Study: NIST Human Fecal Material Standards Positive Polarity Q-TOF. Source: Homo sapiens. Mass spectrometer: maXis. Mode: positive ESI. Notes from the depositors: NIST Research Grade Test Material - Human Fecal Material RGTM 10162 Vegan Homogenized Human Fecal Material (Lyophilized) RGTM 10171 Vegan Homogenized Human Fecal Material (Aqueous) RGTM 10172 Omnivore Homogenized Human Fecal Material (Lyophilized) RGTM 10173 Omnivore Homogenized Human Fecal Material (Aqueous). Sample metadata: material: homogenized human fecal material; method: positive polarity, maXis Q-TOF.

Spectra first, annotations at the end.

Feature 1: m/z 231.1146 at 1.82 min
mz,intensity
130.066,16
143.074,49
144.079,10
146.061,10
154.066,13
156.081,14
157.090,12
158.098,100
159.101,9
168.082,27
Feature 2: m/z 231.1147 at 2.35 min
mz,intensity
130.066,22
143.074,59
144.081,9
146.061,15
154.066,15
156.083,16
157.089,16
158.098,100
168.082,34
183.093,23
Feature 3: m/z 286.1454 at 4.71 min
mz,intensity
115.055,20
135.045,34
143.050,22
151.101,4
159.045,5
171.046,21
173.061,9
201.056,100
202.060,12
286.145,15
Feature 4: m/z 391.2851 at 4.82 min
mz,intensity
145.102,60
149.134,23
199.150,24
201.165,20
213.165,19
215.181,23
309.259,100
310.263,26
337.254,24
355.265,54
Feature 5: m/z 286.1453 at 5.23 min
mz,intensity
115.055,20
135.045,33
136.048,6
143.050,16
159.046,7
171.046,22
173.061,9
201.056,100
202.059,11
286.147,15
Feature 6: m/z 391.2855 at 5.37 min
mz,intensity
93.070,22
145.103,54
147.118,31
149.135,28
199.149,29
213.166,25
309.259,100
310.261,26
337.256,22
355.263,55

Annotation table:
1 (231.1146): Putatively Tetrahydroharman-3-carboxylic acid (C13H14N2O2, [M+H]+): C(=O)(O)C1Cc2c([nH]c3ccccc23)C(C)N1. Compound class: Alkaloids and derivatives > Harmala alkaloids.
Peak formulas, by exact mass: m/z 168.082 C12H10N+ (loss of CH5NO2); m/z 158.098 C11H12N+ (loss of C2H3NO2); m/z 156.081 C11H10N+ (loss of C2H5NO2); m/z 154.066 C11H8N+ (loss of C2H7NO2); m/z 146.061 C9H8NO+ (loss of C4H7NO); m/z 130.066 C9H8N+ indolylmethyl (quinolinium)
2 (231.1147): Putatively Tetrahydroharman-3-carboxylic acid (C13H14N2O2, [M+H]+): CC1NC(C(=O)O)Cc2c1[nH]c1ccccc21. Class: Harmala alkaloids.
Peak formulas, by exact mass: m/z 168.082 C12H10N+ (loss of CH5NO2); m/z 158.098 C11H12N+ (loss of C2H3NO2); m/z 156.083 C11H10N+ (loss of C2H5NO2); m/z 154.066 C11H8N+ (loss of C2H7NO2); m/z 146.061 C9H8NO+ (loss of C4H7NO); m/z 144.081 C10H10N+ (loss of C3H5NO2); m/z 130.066 C9H8N+ indolylmethyl (quinolinium)
3 (286.1454): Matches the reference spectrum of Piperine. Formula C17H19NO3, ion [M+H]+, structure O=C(C=CC=Cc1ccc2c(c1)OCO2)N1CCCCC1.
Peak formulas, by exact mass: m/z 286.145 C17H20NO3+ precursor; m/z 201.056 C12H9O3+ from *C(=O)C=CC=Cc1ccc2c(c1)OCO2; m/z 173.061 C11H9O2+ from *C=CC=Cc1ccc2c(c1)OCO2; m/z 171.046 C11H7O2+; m/z 159.045 C10H7O2+; m/z 143.050 C10H7O+; m/z 135.045 C8H7O2+; m/z 115.055 C9H7+
4 (391.2851): [M+H]+ of 12-Ketolithocholic acid (C24H38O4); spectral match. C1(O)CCC2(C)C(CCC3C2CC(=O)C2(C)C(C(C)CCC(=O)O)CCC32)C1. Class: Steroids and steroid derivatives.
Peak formulas, by exact mass: m/z 355.265 C24H35O2+ (loss of 2 H2O); m/z 337.254 C24H33O+ (loss of 3 H2O); m/z 309.259 C23H33+ (loss of CH6O4); m/z 215.181 C16H23+; m/z 213.165 C16H21+; m/z 201.165 C15H21+; m/z 199.150 C15H19+; m/z 149.134 C11H17+; m/z 145.102 C11H13+
5 (286.1453): Neutral formula C17H19NO3 ([M+H]+); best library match Piperine, SMILES O=C(C=CC=Cc1ccc2c(c1)OCO2)N1CCCCC1.
Peak formulas, by exact mass: m/z 286.147 C17H20NO3+ precursor; m/z 201.056 C12H9O3+ from *C(=O)C=CC=Cc1ccc2c(c1)OCO2; m/z 173.061 C11H9O2+ from *C=CC=Cc1ccc2c(c1)OCO2; m/z 171.046 C11H7O2+; m/z 159.046 C10H7O2+; m/z 143.050 C10H7O+; m/z 135.045 C8H7O2+; m/z 115.055 C9H7+
6 (391.2855): Level 3: C24H38O4 | [M+H]+ | 12-Ketolithocholic acid or isomer | CC(CCC(=O)O)C1CCC2C3CCC4CC(O)CCC4(C)C3CC(=O)C12C.
Peak formulas, by exact mass: m/z 355.263 C24H35O2+ (loss of 2 H2O); m/z 337.256 C24H33O+ (loss of 3 H2O); m/z 309.259 C23H33+ (loss of CH6O4); m/z 213.166 C16H21+; m/z 199.149 C15H19+; m/z 149.135 C11H17+; m/z 147.118 C11H15+; m/z 145.103 C11H13+; m/z 93.070 C7H9+
